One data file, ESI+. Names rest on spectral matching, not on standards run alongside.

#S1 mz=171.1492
55.0549 (11, C4H7+), 69.0705 (7, C5H9+), 72.0450 (86, C3H6NO+ (C6H13N lost)), 83.0861 (30, C6H11+ (C3H8N2O lost)), 89.0714 (100, C3H9N2O+ (C6H10 lost)), 97.0649 (3), 107.0859 (3), 111.0808 (3), 141.9705 (3), 153.1102 (5), 153.1261 (3), 171.1493 (90, C9H19N2O+ precursor)
Assignment: Composition C9H19N2O+; not identified further. Possibly formed in the source. Retention time: 246 s.

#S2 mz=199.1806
55.0549 (3), 69.0706 (3), 72.0451 (6, C3H6NO+), 74.0970 (100, C4H12N+), 83.0862 (7, C6H11+), 86.0970 (3), 100.0760 (32, C5H10NO+ (C6H13N lost)), 117.1020 (2), 188.9885 (2), 193.9482 (5), 194.9430 (13), 199.1802 (25, C11H23N2O+ precursor)
Assignment: C11H23N2O+; most likely C11H22N2O as [M+H]+. No structure assigned. Likely class: Organic carbonic acids and derivatives. Retention time: 249 s.
Ranked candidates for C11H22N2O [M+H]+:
3-cyclohexyl-1,1-diethylurea, CCN(CC)C(=O)NC1CCCCC1: 20%
none of these: 80%

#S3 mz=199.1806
55.0549 (4, C4H7+), 69.0704 (3), 72.0448 (6, C3H6NO+), 74.0970 (100, C4H12N+), 83.0861 (7, C6H11+), 100.0761 (26, C5H10NO+ (C6H13N lost)), 193.9478 (3), 194.9434 (13), 199.1806 (23, C11H23N2O+ precursor)
Assignment: C11H23N2O+; most likely C11H22N2O as [M+H]+. No structure assigned. Likely class: Organic carbonic acids and derivatives. Retention time: 254 s.
Ranked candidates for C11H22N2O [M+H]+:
3-cyclohexyl-1,1-diethylurea, CCN(CC)C(=O)NC1CCCCC1: 20%
none of these: 80%

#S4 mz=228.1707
57.0707 (6, C4H9+), 60.0449 (11, C2H6NO+), 65.8870 (3), 71.0860 (4, C5H11+), 71.0903 (3), 72.0450 (6, C3H6NO+), 72.0815 (22, C4H10N+), 98.0604 (3, C5H8NO+), 114.0916 (45, C6H12NO+), 127.0863 (10, C6H11N2O+), 169.1335 (68, C9H17N2O+ (C2H5NO lost)), 186.1602 (11, C9H20N3O+ (C2H2O lost)), 228.1706 (100, C11H22N3O2+ precursor)
Assignment: C11H22N3O2+; most likely C11H21N3O2 as [M+H]+. No structure assigned. Retention time: 256 s.

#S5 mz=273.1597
178.7973 (2), 213.1023 (7, C13H13N2O+ (C3H8O lost)), 214.1096 (13), 225.1157 (11, C15H15NO+•), 226.1219 (13), 227.1176 (20, C14H15N2O+ (C2H6O lost)), 228.1381 (6, C15H18NO+ (CH3NO lost)), 235.7440 (3), 238.1228 (10, C16H16NO+ (H2O + NH3 lost)), 240.1255 (4), 242.1412 (100, C15H18N2O+•), 243.1492 (54, C15H19N2O+ (CH2O lost)), 244.1221 (3), 255.1126 (4), 255.1496 (4, C16H19N2O+ (H2O lost)), 256.1331 (10, C16H18NO2+ (NH3 lost)), 258.1366 (10), 273.1594 (100, C16H21N2O2+ precursor)
Assignment: C16H21N2O2+; most likely C16H20N2O2 as [M+H]+. No structure assigned. Retention time: 257 s.

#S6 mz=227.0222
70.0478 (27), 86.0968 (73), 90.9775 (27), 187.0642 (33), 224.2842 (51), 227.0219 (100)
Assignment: Unknown. Retention time: 257 s.

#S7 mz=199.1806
55.0548 (3), 69.0703 (4, C5H9+), 72.0448 (7, C3H6NO+), 74.0970 (100, C4H12N+), 83.0859 (6, C6H11+), 100.0762 (27, C5H10NO+ (C6H13N lost)), 117.1021 (3), 193.9455 (2), 194.9433 (13), 199.1802 (27, C11H23N2O+ precursor)
Assignment: C11H23N2O+; most likely C11H22N2O as [M+H]+. No structure assigned. Likely class: Organic carbonic acids and derivatives. Retention time: 259 s.
Ranked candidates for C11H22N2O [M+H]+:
3-cyclohexyl-1,1-diethylurea, CCN(CC)C(=O)NC1CCCCC1: 20%
none of these: 80%

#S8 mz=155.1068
57.0341 (7, C3H5O+ (C6H10O lost)), 67.0548 (25, C5H7+ (C4H8O2 lost)), 69.0705 (4), 71.0496 (4), 72.9377 (14), 81.0705 (12, C6H9+ (C3H6O2 lost)), 90.9482 (6), 93.0702 (4, C7H9+ (C2H6O2 lost)), 95.0495 (6, C6H7O+ (C3H8O lost)), 95.0858 (14, C7H11+ (C2H4O2 lost)), 97.0655 (4), 109.1015 (100, C8H13+ (CH2O2 lost)), 113.9641 (15), 116.9664 (7), 131.9730 (10), 131.9829 (5), 137.0961 (26, C9H13O+ (H2O lost)), 155.1068 (24, C9H15O2+ precursor)
Assignment: C9H15O2+; most likely C9H14O2 as [M+H]+. No structure assigned. Retention time: 264 s.

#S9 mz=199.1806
55.0550 (4, C4H7+), 61.0718 (2), 69.0706 (5, C5H9+), 72.0450 (6, C3H6NO+), 74.0970 (100, C4H12N+), 83.0860 (10, C6H11+), 100.0761 (33, C5H10NO+ (C6H13N lost)), 193.9471 (5), 194.9436 (17), 199.1806 (28, C11H23N2O+ precursor)
Assignment: C11H23N2O+; most likely C11H22N2O as [M+H]+. No structure assigned. Likely class: Organic carbonic acids and derivatives. Retention time: 266 s.
Ranked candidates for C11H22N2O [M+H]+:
3-cyclohexyl-1,1-diethylurea, CCN(CC)C(=O)NC1CCCCC1: 20%
none of these: 80%

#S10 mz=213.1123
79.0546 (5, C6H7+), 88.0762 (14), 93.0703 (6, C7H9+), 107.0859 (57, C8H11+), 109.0648 (5, C7H9O+), 119.0857 (11, C9H11+ (C2H6O4 lost)), 121.1013 (27, C9H13+ (C2H4O4 lost)), 123.0807 (7, C8H11O+ (C3H6O3 lost)), 131.0858 (9, C10H11+ (CH6O4 lost)), 135.0804 (11, C9H11O+ (C2H6O3 lost)), 147.0805 (11, C10H11O+ (CH6O3 lost)), 149.0959 (32, C10H13O+ (CH2O2 + H2O lost)), 153.0915 (9, C9H13O2+ (C2H4O2 lost)), 165.0912 (7, C10H13O2+ (CH4O2 lost)), 167.1063 (5, C10H15O2+ (CH2O2 lost)), 177.0911 (40, C11H13O2+ (2 H2O lost)), 195.1016 (9, C11H15O3+ (H2O lost)), 213.1121 (100, C11H17O4+ precursor)
Assignment: C11H17O4+; most likely C11H16O4 as [M+H]+. No structure assigned. Retention time: 269 s.

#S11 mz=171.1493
55.0549 (10, C4H7+), 69.0704 (2), 72.0450 (87, C3H6NO+ (C6H13N lost)), 83.0861 (24, C6H11+ (C3H8N2O lost)), 86.0968 (3), 89.0714 (100, C3H9N2O+ (C6H10 lost)), 148.9767 (3), 171.1494 (90, C9H19N2O+ precursor)
Assignment: C9H19N2O+; most likely C9H18N2O as [M+H]+. No structure assigned. Retention time: 269 s.
Ranked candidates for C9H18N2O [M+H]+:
3-Cyclohexyl-1,1-dimethylurea, CN(C)C(=O)NC1CCCCC1: 28%
none of these: 72%

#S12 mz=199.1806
55.0551 (3), 69.0705 (2), 72.0451 (7, C3H6NO+), 74.0971 (100, C4H12N+), 83.0862 (8, C6H11+), 100.0761 (33, C5H10NO+ (C6H13N lost)), 193.9480 (4), 194.9437 (11), 199.1808 (25, C11H23N2O+ precursor)
Assignment: C11H23N2O+; most likely C11H22N2O as [M+H]+. No structure assigned. Likely class: Organic carbonic acids and derivatives. Retention time: 272 s.
Ranked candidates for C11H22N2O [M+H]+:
3-cyclohexyl-1,1-diethylurea, CCN(CC)C(=O)NC1CCCCC1: 20%
none of these: 80%

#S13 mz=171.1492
55.0549 (8, C4H7+), 72.0450 (91, C3H6NO+ (C6H13N lost)), 83.0860 (23, C6H11+ (C3H8N2O lost)), 89.0714 (100, C3H9N2O+ (C6H10 lost)), 148.9763 (3), 171.1492 (91, C9H19N2O+ precursor)
Assignment: C9H19N2O+; most likely C9H18N2O as [M+H]+. No structure assigned. Retention time: 275 s.
Ranked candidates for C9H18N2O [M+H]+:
3-Cyclohexyl-1,1-dimethylurea, CN(C)C(=O)NC1CCCCC1: 28%
none of these: 72%

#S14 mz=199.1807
55.0550 (2), 72.0449 (6, C3H6NO+), 74.0970 (100, C4H12N+), 83.0860 (6, C6H11+), 100.0761 (27, C5H10NO+ (C6H13N lost)), 117.1024 (2), 193.9470 (5), 194.9441 (14), 199.1805 (24, C11H23N2O+ precursor)
Assignment: C11H23N2O+; most likely C11H22N2O as [M+H]+. No structure assigned. Likely class: Organic carbonic acids and derivatives. Retention time: 278 s.
Ranked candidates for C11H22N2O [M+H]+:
3-cyclohexyl-1,1-diethylurea, CCN(CC)C(=O)NC1CCCCC1: 20%
none of these: 80%

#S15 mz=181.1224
57.0706 (23, C4H9+), 79.0546 (5, C6H7+), 81.0341 (3), 81.0704 (6, C6H9+), 83.0498 (28, C5H7O+ (C6H10O lost)), 93.0703 (9, C7H9+ (C4H8O2 lost)), 95.0497 (12, C6H7O+ (C5H10O lost)), 97.0654 (14, C6H9O+ (C5H8O lost)), 107.0859 (6, C8H11+ (C3H6O2 lost)), 119.0865 (3), 121.0653 (4, C8H9O+ (C3H8O lost)), 121.1015 (13, C9H13+ (C2H4O2 lost)), 125.0598 (58, C7H9O2+ (C4H8 lost)), 135.1170 (7, C10H15+ (CH2O2 lost)), 145.1010 (9, C11H13+ (2 H2O lost)), 163.1118 (100, C11H15O+ (H2O lost)), 164.0707 (4), 181.1220 (35, C11H17O2+ precursor)
Assignment: C11H17O2+; most likely C11H16O2 as [M+H]+. No structure assigned. Retention time: 280 s.
Ranked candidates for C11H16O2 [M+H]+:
3-methyl-1-(7-oxabicyclo[2.2.1]heptan-2-yl)but-2-en-1-one, CC(C)=CC(=O)C1CC2CCC1O2: 10%
2,2-dimethyl-5,6,7,8-tetrahydro-3H-chromen-4-one, CC1(C)CC(=O)C2=C(CCCC2)O1: 6%
CC(C)=CC(=O)CC1CCCC1=O (in silico): 3%
none of these: 81%

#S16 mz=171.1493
55.0549 (9, C4H7+), 72.0450 (86, C3H6NO+ (C6H13N lost)), 83.0860 (22, C6H11+ (C3H8N2O lost)), 89.0714 (100, C3H9N2O+ (C6H10 lost)), 141.9702 (3), 148.9767 (2), 156.0934 (3), 171.1492 (86, C9H19N2O+ precursor)
Assignment: C9H19N2O+; most likely C9H18N2O as [M+H]+. No structure assigned. Retention time: 281 s.
Ranked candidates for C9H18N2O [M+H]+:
3-Cyclohexyl-1,1-dimethylurea, CN(C)C(=O)NC1CCCCC1: 28%
none of these: 72%

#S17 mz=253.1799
57.0706 (4), 69.0341 (18, C4H5O+), 71.0497 (5, C4H7O+), 81.0705 (4, C6H9+), 85.0653 (13, C5H9O+), 93.0703 (4), 99.0447 (10, C5H7O2+), 99.0809 (4, C6H11O+), 107.0856 (5, C8H11+), 111.0808 (30, C7H11O+), 125.0963 (100, C8H13O+), 139.0871 (4), 141.0542 (5, C7H9O3+), 141.0909 (4), 177.1281 (6, C12H17O+ (C3H8O2 lost)), 197.1166 (8), 207.1492 (6), 235.1699 (6, C15H23O2+ (H2O lost))
Assignment: Composition C15H25O3+; not identified further. Retention time: 283 s.

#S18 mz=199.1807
55.0548 (3), 69.0703 (3), 72.0449 (7, C3H6NO+), 74.0970 (100, C4H12N+), 83.0862 (8, C6H11+), 100.0761 (27, C5H10NO+ (C6H13N lost)), 193.9469 (3), 194.9435 (12), 199.1806 (24, C11H23N2O+ precursor)
Assignment: C11H23N2O+; most likely C11H22N2O as [M+H]+. No structure assigned. Likely class: Organic carbonic acids and derivatives. Retention time: 284 s.
Ranked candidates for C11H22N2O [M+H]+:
3-cyclohexyl-1,1-diethylurea, CCN(CC)C(=O)NC1CCCCC1: 20%
none of these: 80%

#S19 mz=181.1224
57.0706 (20, C4H9+), 59.0498 (2), 79.0549 (3), 81.0704 (3), 83.0497 (27, C5H7O+ (C6H10O lost)), 93.0704 (5, C7H9+ (C4H8O2 lost)), 95.0496 (10, C6H7O+ (C5H10O lost)), 97.0652 (13, C6H9O+ (C5H8O lost)), 105.0701 (2), 107.0859 (5, C8H11+ (C3H6O2 lost)), 119.0856 (2), 121.0650 (3), 121.1015 (11, C9H13+ (C2H4O2 lost)), 125.0599 (61, C7H9O2+ (C4H8 lost)), 135.1169 (6, C10H15+ (CH2O2 lost)), 145.1012 (9, C11H13+ (2 H2O lost)), 163.1117 (100, C11H15O+ (H2O lost)), 181.1223 (35, C11H17O2+ precursor)
Assignment: C11H17O2+; most likely C11H16O2 as [M+H]+. No structure assigned. Retention time: 285 s.
Ranked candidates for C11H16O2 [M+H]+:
3-methyl-1-(7-oxabicyclo[2.2.1]heptan-2-yl)but-2-en-1-one, CC(C)=CC(=O)C1CC2CCC1O2: 10%
2,2-dimethyl-5,6,7,8-tetrahydro-3H-chromen-4-one, CC1(C)CC(=O)C2=C(CCCC2)O1: 6%
CC(C)=CC(=O)CC1CCCC1=O (in silico): 3%
none of these: 81%

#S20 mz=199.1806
55.0549 (2), 69.0704 (5, C5H9+), 72.0448 (7, C3H6NO+), 74.0970 (100, C4H12N+), 83.0863 (9, C6H11+), 86.0971 (8, C5H12N+), 100.0761 (29, C5H10NO+ (C6H13N lost)), 193.9472 (3), 194.9438 (11), 199.1806 (23, C11H23N2O+ precursor)
Assignment: C11H23N2O+; most likely C11H22N2O as [M+H]+. No structure assigned. Likely class: Organic carbonic acids and derivatives. Retention time: 289 s.
Ranked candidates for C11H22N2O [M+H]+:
3-cyclohexyl-1,1-diethylurea, CCN(CC)C(=O)NC1CCCCC1: 20%
none of these: 80%

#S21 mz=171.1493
55.0549 (10, C4H7+), 69.0704 (3), 72.0450 (93, C3H6NO+ (C6H13N lost)), 83.0861 (27, C6H11+ (C3H8N2O lost)), 89.0714 (100, C3H9N2O+ (C6H10 lost)), 171.1493 (93, C9H19N2O+ precursor)
Assignment: C9H19N2O+; most likely C9H18N2O as [M+H]+. No structure assigned. Retention time: 292 s.
Ranked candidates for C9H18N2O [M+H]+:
3-Cyclohexyl-1,1-dimethylurea, CN(C)C(=O)NC1CCCCC1: 28%
none of these: 72%

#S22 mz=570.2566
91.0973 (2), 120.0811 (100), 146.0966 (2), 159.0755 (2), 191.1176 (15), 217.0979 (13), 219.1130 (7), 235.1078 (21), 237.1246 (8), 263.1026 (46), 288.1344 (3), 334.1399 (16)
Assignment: No confident match or formula. Retention time: 295 s.

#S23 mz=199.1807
55.0550 (5, C4H7+), 69.0705 (4), 72.0451 (5, C3H6NO+), 74.0970 (100, C4H12N+), 83.0859 (7, C6H11+), 86.0968 (2), 100.0761 (26, C5H10NO+ (C6H13N lost)), 117.1022 (2), 193.9473 (3), 194.9439 (11), 199.1807 (21, C11H23N2O+ precursor)
Assignment: C11H23N2O+; most likely C11H22N2O as [M+H]+. No structure assigned. Likely class: Organic carbonic acids and derivatives. Retention time: 295 s.
Ranked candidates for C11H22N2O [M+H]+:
3-cyclohexyl-1,1-diethylurea, CCN(CC)C(=O)NC1CCCCC1: 20%
none of these: 80%

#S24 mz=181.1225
55.0549 (7, C4H7+), 57.0705 (22, C4H9+), 69.0703 (10, C5H9+), 79.0544 (6, C6H7+), 81.0701 (10, C6H9+), 83.0496 (38, C5H7O+ (C6H10O lost)), 93.0701 (16, C7H9+ (C4H8O2 lost)), 95.0496 (13, C6H7O+ (C5H10O lost)), 97.0650 (18, C6H9O+ (C5H8O lost)), 107.0857 (18, C8H11+ (C3H6O2 lost)), 121.0647 (8, C8H9O+ (C3H8O lost)), 121.1011 (23, C9H13+ (C2H4O2 lost)), 125.0599 (64, C7H9O2+ (C4H8 lost)), 135.0814 (7, C9H11O+ (C2H6O lost)), 135.1168 (12, C10H15+ (CH2O2 lost)), 145.1010 (15, C11H13+ (2 H2O lost)), 163.1118 (100, C11H15O+ (H2O lost)), 181.1220 (55, C11H17O2+ precursor)
Assignment: C11H17O2+; most likely C11H16O2 as [M+H]+. No structure assigned. Retention time: 298 s.
Ranked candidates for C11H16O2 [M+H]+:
3-methyl-1-(7-oxabicyclo[2.2.1]heptan-2-yl)but-2-en-1-one, CC(C)=CC(=O)C1CC2CCC1O2: 10%
2,2-dimethyl-5,6,7,8-tetrahydro-3H-chromen-4-one, CC1(C)CC(=O)C2=C(CCCC2)O1: 6%
CC(C)=CC(=O)CC1CCCC1=O (in silico): 3%
none of these: 81%

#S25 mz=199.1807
69.0705 (4, C5H9+), 72.0451 (7, C3H6NO+), 74.0970 (100, C4H12N+), 83.0861 (6, C6H11+), 86.0967 (2), 100.0762 (31, C5H10NO+ (C6H13N lost)), 117.1024 (2), 119.0107 (2), 193.9482 (2), 194.9438 (10), 199.1807 (27, C11H23N2O+ precursor)
Assignment: C11H23N2O+; most likely C11H22N2O as [M+H]+. No structure assigned. Likely class: Organic carbonic acids and derivatives. Retention time: 301 s.
Ranked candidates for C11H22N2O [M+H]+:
3-cyclohexyl-1,1-diethylurea, CCN(CC)C(=O)NC1CCCCC1: 20%
none of these: 80%

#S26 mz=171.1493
55.0550 (8, C4H7+), 72.0450 (92, C3H6NO+ (C6H13N lost)), 83.0861 (23, C6H11+ (C3H8N2O lost)), 89.0715 (100, C3H9N2O+ (C6H10 lost)), 148.9771 (3), 156.0941 (2), 171.1492 (88, C9H19N2O+ precursor)
Assignment: C9H19N2O+; most likely C9H18N2O as [M+H]+. No structure assigned. Retention time: 303 s.
Ranked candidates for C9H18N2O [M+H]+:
3-Cyclohexyl-1,1-dimethylurea, CN(C)C(=O)NC1CCCCC1: 28%
none of these: 72%

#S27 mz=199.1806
55.0550 (4), 69.0706 (3), 72.0450 (6, C3H6NO+), 74.0970 (100, C4H12N+), 83.0860 (9, C6H11+), 100.0760 (27, C5H10NO+ (C6H13N lost)), 117.1027 (2), 193.9478 (3), 194.9435 (12), 199.1805 (28, C11H23N2O+ precursor)
Assignment: C11H23N2O+; most likely C11H22N2O as [M+H]+. No structure assigned. Likely class: Organic carbonic acids and derivatives. Retention time: 307 s.
Ranked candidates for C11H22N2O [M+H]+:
3-cyclohexyl-1,1-diethylurea, CCN(CC)C(=O)NC1CCCCC1: 20%
none of these: 80%

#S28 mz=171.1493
55.0550 (12, C4H7+), 72.0451 (91, C3H6NO+ (C6H13N lost)), 83.0861 (30, C6H11+ (C3H8N2O lost)), 89.0715 (100, C3H9N2O+ (C6H10 lost)), 93.0700 (3), 95.0860 (3), 97.0652 (3), 107.0859 (7, C8H11+ (CH8N2O lost)), 111.0806 (4, C7H11O+ (C2H8N2 lost)), 135.1168 (2), 148.9773 (2), 153.0912 (3), 171.1494 (89, C9H19N2O+ precursor)
Assignment: C9H19N2O+; most likely C9H18N2O as [M+H]+. No structure assigned. Retention time: 309 s.
Ranked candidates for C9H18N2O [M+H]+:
3-Cyclohexyl-1,1-dimethylurea, CN(C)C(=O)NC1CCCCC1: 49%
none of these: 51%

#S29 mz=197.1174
71.0499 (28), 81.0703 (16, C6H9+), 93.0706 (28, C7H9+), 95.0498 (15, C6H7O+), 95.0861 (13, C7H11+), 99.0446 (62, C5H7O2+ (C6H10O lost)), 105.0702 (17, C8H9+ (C3H8O3 lost)), 107.0861 (50, C8H11+ (C3H6O3 lost)), 109.1015 (14, C8H13+ (C3H4O3 lost)), 119.0856 (10, C9H11+ (C2H6O3 lost)), 121.0650 (75, C8H9O+ (C3H8O2 lost)), 133.1015 (44, C10H13+ (CH2O2 + H2O lost)), 135.1169 (49, C10H15+ (CH2O3 lost)), 137.0961 (15, C9H13O+ (C2H4O2 lost)), 151.1117 (16, C10H15O+ (CH2O2 lost)), 161.0961 (42, C11H13O+ (2 H2O lost)), 179.1068 (100, C11H15O2+ (H2O lost)), 197.1170 (62, C11H17O3+ precursor)
Assignment: [M+H]+ of C11H16O3. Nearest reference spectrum Loliolide, CC1(C)CC(O)CC2(C)OC(=O)C=C12; the fit is partial, so an isomer is as likely. Class: Organoheterocyclic compounds / Benzofurans. Retention time: 311 s.

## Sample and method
Source: Synechococcus sp. PCC 7502
Mass spectrometer: Q Exactive HF
Extract: solid phase extraction
Setting: shaking flask culture
Material: culture supernatant
Project: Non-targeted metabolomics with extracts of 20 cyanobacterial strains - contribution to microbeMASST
